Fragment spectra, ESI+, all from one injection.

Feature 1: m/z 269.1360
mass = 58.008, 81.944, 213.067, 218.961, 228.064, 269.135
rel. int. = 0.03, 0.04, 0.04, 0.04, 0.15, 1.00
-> Unassigned. It comes off at 3.1 min.

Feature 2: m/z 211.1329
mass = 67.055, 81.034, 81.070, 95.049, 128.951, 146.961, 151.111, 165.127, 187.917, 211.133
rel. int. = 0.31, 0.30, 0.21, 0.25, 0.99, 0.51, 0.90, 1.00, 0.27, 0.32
ion = C5H7+, C5H5O+, C6H9+, C6H7O+, -, -, C10H15O+ (loss of C2H4O2), C11H17O+ (loss of CH2O2), -, precursor
-> Ion formula C12H19O3+; adduct and structure open. Confidence 0.99. It comes off at 3.1 min.

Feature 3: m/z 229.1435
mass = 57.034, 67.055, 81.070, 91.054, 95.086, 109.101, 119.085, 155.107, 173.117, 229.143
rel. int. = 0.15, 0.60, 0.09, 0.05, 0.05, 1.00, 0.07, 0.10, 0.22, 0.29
ion = C3H5O+, C5H7+, C6H9+, C7H7+, C7H11+, C8H13+, C9H11+, C9H15O2+ (loss of C3H6O2), C9H17O3+ (loss of C3H4O), precursor
-> Ion C12H21O4+, likely [M+H]+ of C12H20O4; structure open. Confidence 0.98. It comes off at 3.1 min.

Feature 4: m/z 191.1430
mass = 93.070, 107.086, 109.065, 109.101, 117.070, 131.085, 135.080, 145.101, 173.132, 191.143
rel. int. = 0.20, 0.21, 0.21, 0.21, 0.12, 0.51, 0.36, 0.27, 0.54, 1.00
ion = C7H9+ (loss of C6H10O), C8H11+ (loss of C5H8O), C7H9O+ (loss of C6H10), C8H13+ (loss of C5H6O), C9H9+ (loss of C4H10O), C10H11+ (loss of C3H8O), C9H11O+ (loss of C4H8), C11H13+ (loss of C2H6O), C13H17+ (loss of H2O), precursor
-> Ion formula C13H19O+; adduct and structure open. Confidence 1.00. It comes off at 3.2 min.

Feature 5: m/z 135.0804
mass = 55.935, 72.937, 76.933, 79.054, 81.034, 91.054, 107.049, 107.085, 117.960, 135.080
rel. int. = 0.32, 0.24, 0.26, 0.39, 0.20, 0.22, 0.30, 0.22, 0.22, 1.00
ion = -, -, -, C6H7+ (loss of C3H4O), C5H5O+ (loss of C4H6), C7H7+ (loss of C2H4O), C7H7O+ (loss of C2H4), C8H11+ (loss of CO), -, precursor
-> Ion formula C9H11O+; adduct and structure open. Confidence 1.00. It comes off at 3.2 min.

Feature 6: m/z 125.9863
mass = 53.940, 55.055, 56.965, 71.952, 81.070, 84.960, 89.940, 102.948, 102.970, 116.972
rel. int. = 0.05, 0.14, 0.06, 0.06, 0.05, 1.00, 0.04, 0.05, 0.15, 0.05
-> Unknown. It comes off at 3.2 min.

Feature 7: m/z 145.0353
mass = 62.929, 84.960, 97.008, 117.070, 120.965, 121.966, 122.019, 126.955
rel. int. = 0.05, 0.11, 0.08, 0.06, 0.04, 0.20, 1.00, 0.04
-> No confident match or formula. It comes off at 3.3 min.

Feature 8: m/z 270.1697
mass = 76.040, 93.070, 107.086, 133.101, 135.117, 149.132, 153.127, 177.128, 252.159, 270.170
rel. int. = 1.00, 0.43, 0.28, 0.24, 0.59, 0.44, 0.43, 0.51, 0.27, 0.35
ion = C2H6NO2+, C7H9+, C8H11+, C10H13+, C10H15+, C11H17+, C10H17O+, C12H17O+ (loss of C2H7NO3), C14H22NO3+ (loss of H2O), precursor
-> Ion C14H24NO4+, likely [M+H]+ of C14H23NO4; structure open. Likely class: Carboxylic acids and derivatives. Confidence 0.71. It comes off at 3.4 min.
Candidates for C14H23NO4 [M+H]+, with the chance of each: CCCCCC1C(=O)CCC1CC(=O)NCC(=O)O (in silico): 0.12 | none of these: 0.88

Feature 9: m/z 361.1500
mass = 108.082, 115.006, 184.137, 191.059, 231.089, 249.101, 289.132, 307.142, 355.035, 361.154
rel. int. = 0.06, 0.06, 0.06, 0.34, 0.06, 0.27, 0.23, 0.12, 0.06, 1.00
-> No annotation. It comes off at 3.4 min.

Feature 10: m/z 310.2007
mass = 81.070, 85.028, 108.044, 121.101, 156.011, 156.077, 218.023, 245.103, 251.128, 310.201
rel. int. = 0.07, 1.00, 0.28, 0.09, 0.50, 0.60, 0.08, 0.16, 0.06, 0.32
ion = C6H9+, C4H5O2+, C6H6NO+, C9H13+, -, -, -, -, C14H19O4+ (loss of C3H9N), precursor
-> acylcarnitine; CAR 10:3; C17H27NO4; [M+H]+. It comes off at 3.6 min.

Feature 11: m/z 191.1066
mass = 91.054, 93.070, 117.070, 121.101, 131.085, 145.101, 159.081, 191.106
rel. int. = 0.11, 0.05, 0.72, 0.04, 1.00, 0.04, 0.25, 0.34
ion = C7H7+, C7H9+ (loss of C5H6O2), C9H9+ (loss of C3H6O2), C9H13+ (loss of C3H2O2), C10H11+ (loss of C2H4O2), C11H13+ (loss of CH2O2), C11H11O+ (loss of CH4O), precursor
-> Ion formula C12H15O2+; adduct and structure open. Confidence 1.00. It comes off at 3.6 min.

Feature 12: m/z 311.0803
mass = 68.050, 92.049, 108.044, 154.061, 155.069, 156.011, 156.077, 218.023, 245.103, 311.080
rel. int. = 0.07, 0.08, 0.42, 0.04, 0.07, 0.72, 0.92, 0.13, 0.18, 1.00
ion = -, C6H6N+, C6H6NO+, C6H8N3O2+, -, C6H6NO2S+, C6H10N3O2+, C6H8N3O4S+ (loss of C6H7N), C12H13N4O2+ (loss of H2O2S), precursor
-> C12H14N4O4S, seen as [M+H]+. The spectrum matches Sulfadimethoxine, COc1cc(NS(=O)(=O)c2ccc(N)cc2)nc(OC)n1 (MSI level 2). Ambiguous: Sulfadoxine (COc1ncnc(NS(=O)(=O)c2ccc(N)cc2)c1OC) fits too. It comes off at 3.6 min.

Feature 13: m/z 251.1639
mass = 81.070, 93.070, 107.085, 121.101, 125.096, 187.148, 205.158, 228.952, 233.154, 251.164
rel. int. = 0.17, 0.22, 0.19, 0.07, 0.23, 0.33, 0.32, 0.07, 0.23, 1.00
ion = C6H9+, C7H9+, C8H11+, C9H13+, C8H13O+, C14H19+ (loss of CH2O2 + H2O), C14H21O+ (loss of CH2O2), -, C15H21O2+ (loss of H2O), precursor
-> Ion C15H23O3+, likely [M+H]+ of C15H22O3; structure open. Confidence 0.90. It comes off at 3.7 min.

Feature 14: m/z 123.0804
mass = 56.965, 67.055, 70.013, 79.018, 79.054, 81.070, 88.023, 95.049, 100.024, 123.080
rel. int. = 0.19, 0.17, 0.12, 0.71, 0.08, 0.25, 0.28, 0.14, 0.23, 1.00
ion = -, C5H7+ (loss of C3H4O), -, C5H3O+ (loss of C3H8), C6H7+ (loss of C2H4O), C6H9+ (loss of C2H2O), -, C6H7O+ (loss of C2H4), -, precursor
-> Ion C8H11O+, likely [M+H]+ of C8H10O; structure open. Confidence 0.96. It comes off at 3.8 min.

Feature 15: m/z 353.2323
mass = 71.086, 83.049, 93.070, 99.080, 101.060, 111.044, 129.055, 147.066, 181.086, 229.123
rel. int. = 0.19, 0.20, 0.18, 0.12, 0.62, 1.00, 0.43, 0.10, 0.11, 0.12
ion = C5H11+, C5H7O+, C7H9+, C6H11O+, C5H9O2+, C6H7O2+, C6H9O3+, C6H11O4+, C10H13O3+, -
-> Ion formula C20H33O5+; adduct and structure open. Confidence 1.00. It comes off at 3.9 min.

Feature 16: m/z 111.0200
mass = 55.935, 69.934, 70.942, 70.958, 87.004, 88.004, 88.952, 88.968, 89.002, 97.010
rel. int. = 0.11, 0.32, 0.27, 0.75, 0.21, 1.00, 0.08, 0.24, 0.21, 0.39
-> Not annotated. It comes off at 3.9 min.

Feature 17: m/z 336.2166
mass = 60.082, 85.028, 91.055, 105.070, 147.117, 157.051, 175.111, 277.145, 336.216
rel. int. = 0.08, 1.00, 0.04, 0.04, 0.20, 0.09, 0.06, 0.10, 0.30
ion = C3H10N+, C4H5O2+, C7H7+, C8H9+, C11H15+, -, C12H15O+, -, precursor
-> Ion formula C19H30NO4+; adduct and structure open. Likely class: Fatty Acyls. Confidence 1.00. It comes off at 4.0 min.

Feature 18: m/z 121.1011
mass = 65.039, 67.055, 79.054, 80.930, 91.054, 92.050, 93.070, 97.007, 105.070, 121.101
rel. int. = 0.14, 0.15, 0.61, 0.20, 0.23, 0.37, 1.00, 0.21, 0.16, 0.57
ion = C5H5+ (loss of C4H8), C5H7+ (loss of C4H6), C6H7+ (loss of C3H6), -, C7H7+ (loss of C2H6), -, C7H9+ (loss of C2H4), -, C8H9+ (loss of CH4), precursor
-> Ion formula C9H13+; adduct and structure open. Confidence 1.00. It comes off at 4.0 min.

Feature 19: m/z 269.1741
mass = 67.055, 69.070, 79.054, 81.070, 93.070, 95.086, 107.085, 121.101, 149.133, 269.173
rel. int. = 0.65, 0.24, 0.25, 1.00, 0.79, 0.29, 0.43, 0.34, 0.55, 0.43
ion = C5H7+, C5H9+, C6H7+, C6H9+, C7H9+, C7H11+, C8H11+, C9H13+, C11H17+, precursor
-> Ion formula C15H25O4+; adduct and structure open. Confidence 1.00. It comes off at 4.1 min.

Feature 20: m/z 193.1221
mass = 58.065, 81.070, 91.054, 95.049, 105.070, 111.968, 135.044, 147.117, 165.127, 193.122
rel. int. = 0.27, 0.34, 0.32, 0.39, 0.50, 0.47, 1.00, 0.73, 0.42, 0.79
ion = -, C6H9+, C7H7+, C6H7O+ (loss of C6H10O), C8H9+ (loss of C4H8O2), -, C8H7O2+ (loss of C4H10), C11H15+ (loss of CH2O2), C11H17O+ (loss of CO), precursor
-> Ion formula C12H17O2+; adduct and structure open. Confidence 0.96. It comes off at 4.1 min.

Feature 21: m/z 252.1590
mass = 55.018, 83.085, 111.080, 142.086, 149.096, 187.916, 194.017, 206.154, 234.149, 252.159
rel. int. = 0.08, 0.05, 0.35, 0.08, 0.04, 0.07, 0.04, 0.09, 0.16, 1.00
ion = C3H3O+, C6H11+, C7H11O+, C7H12NO2+, C10H13O+, -, -, C13H20NO+ (loss of CH2O2), C14H20NO2+ (loss of H2O), precursor
-> Ion C14H22NO3+, likely [M+H]+ of C14H21NO3; structure open. Confidence 0.79. It comes off at 4.2 min.

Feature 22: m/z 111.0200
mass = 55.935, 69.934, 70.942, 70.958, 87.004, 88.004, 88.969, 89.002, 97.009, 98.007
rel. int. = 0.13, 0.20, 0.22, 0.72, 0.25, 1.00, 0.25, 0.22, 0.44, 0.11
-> Unknown. It comes off at 4.5 min.

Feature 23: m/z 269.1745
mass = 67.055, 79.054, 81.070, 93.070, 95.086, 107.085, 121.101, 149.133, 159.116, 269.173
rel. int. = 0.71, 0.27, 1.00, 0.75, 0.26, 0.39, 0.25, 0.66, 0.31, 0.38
ion = C5H7+, C6H7+, C6H9+, C7H9+, C7H11+, C8H11+, C9H13+, C11H17+, C12H15+, precursor
-> Ion formula C15H25O4+; adduct and structure open. Confidence 1.00. It comes off at 4.6 min.

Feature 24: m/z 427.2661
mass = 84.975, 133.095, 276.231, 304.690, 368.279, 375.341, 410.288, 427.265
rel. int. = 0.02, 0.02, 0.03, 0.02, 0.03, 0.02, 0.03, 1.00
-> No confident match or formula. It comes off at 4.6 min.

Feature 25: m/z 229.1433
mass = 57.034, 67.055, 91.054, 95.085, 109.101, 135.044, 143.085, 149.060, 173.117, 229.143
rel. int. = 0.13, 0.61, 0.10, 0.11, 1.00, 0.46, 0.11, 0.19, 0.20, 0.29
ion = C3H5O+, C5H7+, C7H7+, C7H11+, C8H13+, -, C11H11+ (loss of CH10O4), C9H9O2+ (loss of C3H12O2), C9H17O3+ (loss of C3H4O), precursor
-> Ion C12H21O4+, likely [M+H]+ of C12H20O4; structure open. Confidence 0.92. It comes off at 4.6 min.

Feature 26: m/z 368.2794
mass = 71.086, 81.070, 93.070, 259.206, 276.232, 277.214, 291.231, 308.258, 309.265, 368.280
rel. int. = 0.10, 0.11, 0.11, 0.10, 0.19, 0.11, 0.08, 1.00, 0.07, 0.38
ion = C5H11+, C6H9+, C7H9+, C18H27O+, C18H30NO+ (loss of C3H8O3), -, C19H31O2+ (loss of C2H7NO2), C19H34NO2+ (loss of C2H4O2), -, precursor
-> Ion formula C21H38NO4+; adduct and structure open. Confidence 1.00. It comes off at 4.8 min.

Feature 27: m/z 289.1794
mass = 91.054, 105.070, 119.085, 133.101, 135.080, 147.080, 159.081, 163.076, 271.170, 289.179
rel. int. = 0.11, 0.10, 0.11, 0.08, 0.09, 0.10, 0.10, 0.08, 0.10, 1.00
ion = C7H7+, C8H9+, C9H11+, C10H13+, C9H11O+, C10H11O+, C11H11O+, C10H11O2+, C18H23O2+ (loss of H2O), precursor
-> Ion formula C18H25O3+; adduct and structure open. Confidence 1.00. It comes off at 4.9 min.

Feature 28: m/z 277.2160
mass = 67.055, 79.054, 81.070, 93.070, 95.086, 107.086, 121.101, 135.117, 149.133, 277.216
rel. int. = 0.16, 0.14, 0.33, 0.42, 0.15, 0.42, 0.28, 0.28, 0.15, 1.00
ion = C5H7+, C6H7+, C6H9+, C7H9+, C7H11+, C8H11+, C9H13+, C10H15+, C11H17+, precursor
-> Ion formula C18H29O2+; adduct and structure open. Confidence 1.00. It comes off at 4.9 min.

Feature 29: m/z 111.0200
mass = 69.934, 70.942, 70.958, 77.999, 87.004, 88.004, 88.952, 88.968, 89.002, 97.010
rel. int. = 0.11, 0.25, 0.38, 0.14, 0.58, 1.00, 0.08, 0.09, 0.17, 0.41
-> No confident match or formula. It comes off at 5.0 min.

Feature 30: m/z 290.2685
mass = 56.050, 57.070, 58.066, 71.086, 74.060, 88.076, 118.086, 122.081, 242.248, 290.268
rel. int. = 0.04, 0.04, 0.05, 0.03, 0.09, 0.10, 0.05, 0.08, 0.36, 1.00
ion = C3H6N+, C4H9+, C3H8N+, C5H11+, C3H8NO+, C4H10NO+, C5H12NO2+, C4H12NO3+, C15H32NO+ (loss of CH4O2), precursor
-> Ion formula C16H36NO3+; adduct and structure open. Likely class: Organonitrogen compounds. Confidence 0.99. It comes off at 5.1 min.

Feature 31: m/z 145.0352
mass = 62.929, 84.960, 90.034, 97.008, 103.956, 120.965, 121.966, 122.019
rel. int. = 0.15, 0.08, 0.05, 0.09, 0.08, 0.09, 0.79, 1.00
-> Unknown. It comes off at 5.1 min.

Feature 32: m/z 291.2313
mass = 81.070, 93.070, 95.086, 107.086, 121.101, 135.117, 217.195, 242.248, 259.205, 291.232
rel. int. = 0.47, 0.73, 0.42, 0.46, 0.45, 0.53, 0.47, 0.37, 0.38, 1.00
ion = C6H9+, C7H9+, C7H11+, C8H11+, C9H13+, C10H15+, C16H25+ (loss of C3H6O2), -, C18H27O+ (loss of CH4O), precursor
-> Ion formula C19H31O2+; adduct and structure open. Confidence 1.00. It comes off at 5.1 min.

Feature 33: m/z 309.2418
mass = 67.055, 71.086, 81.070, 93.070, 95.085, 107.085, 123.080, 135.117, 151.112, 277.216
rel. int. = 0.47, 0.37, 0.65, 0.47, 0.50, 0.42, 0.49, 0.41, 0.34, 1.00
ion = C5H7+, C5H11+, C6H9+, C7H9+, C7H11+, C8H11+, C8H11O+, C10H15+, C10H15O+, C18H29O2+ (loss of CH4O)
-> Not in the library, but it fragments like FA 18:3;O offset by +14.0157 = +CH2. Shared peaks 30, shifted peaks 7. Formula C19H32O3, [M+H]+. Reads as one more CH2 (methylated form or homolog). The scaffold is a hypothesis. It comes off at 5.1 min.

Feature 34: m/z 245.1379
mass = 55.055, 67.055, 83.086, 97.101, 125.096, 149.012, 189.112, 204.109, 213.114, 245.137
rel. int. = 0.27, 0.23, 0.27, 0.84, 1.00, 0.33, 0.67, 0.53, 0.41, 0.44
ion = C4H7+, C5H7+, C6H11+, C7H13+, C8H13O+, -, C9H17O4+ (loss of C3H4O), -, -, precursor
-> Ion formula C12H21O5+; adduct and structure open. Confidence 0.99. It comes off at 5.2 min.

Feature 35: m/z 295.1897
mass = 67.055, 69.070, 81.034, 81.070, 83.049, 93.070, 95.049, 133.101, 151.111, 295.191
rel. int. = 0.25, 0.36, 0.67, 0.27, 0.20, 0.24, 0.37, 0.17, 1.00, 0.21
ion = C5H7+, C5H9+, C5H5O+, C6H9+, C5H7O+, C7H9+, C6H7O+, C10H13+, C10H15O+, precursor
-> Ion formula C17H27O4+; adduct and structure open. Confidence 0.99. It comes off at 5.3 min.

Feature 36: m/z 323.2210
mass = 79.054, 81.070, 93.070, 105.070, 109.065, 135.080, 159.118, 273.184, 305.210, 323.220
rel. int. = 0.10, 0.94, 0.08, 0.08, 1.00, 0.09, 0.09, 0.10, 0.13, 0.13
ion = C6H7+, C6H9+, C7H9+, C8H9+, C7H9O+, C9H11O+, C12H15+, C18H25O2+ (loss of CH6O2), C19H29O3+ (loss of H2O), precursor
-> Ion formula C19H31O4+; adduct and structure open. Confidence 0.99. It comes off at 5.4 min.

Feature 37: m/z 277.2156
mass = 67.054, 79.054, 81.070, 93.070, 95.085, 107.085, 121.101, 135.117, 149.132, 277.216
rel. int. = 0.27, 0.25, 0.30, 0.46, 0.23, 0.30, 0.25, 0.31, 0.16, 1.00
ion = C5H7+, C6H7+, C6H9+, C7H9+, C7H11+, C8H11+, C9H13+, C10H15+, C11H17+, precursor
-> Ion formula C18H29O2+; adduct and structure open. Confidence 1.00. It comes off at 5.4 min.

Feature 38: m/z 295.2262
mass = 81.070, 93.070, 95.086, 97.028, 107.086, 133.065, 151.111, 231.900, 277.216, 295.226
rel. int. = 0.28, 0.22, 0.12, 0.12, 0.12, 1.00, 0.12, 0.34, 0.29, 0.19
ion = C6H9+, C7H9+, C7H11+, C5H5O2+, C8H11+, C9H9O+, C10H15O+, -, C18H29O2+ (loss of H2O), precursor
-> Ion formula C18H31O3+; adduct and structure open. Confidence 1.00. It comes off at 5.5 min.

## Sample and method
Organism or sample type: Mus musculus
Instrument: Q Exactive
Study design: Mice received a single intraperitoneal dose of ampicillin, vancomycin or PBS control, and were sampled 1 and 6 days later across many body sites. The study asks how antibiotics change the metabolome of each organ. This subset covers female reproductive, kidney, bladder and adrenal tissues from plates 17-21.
Sex: female
Extract: methanol-water (1:1)
Method: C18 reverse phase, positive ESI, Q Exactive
Study: ABX 3D Mouse Plates 17-21
Tags: Antibiotics, mouse models
MassIVE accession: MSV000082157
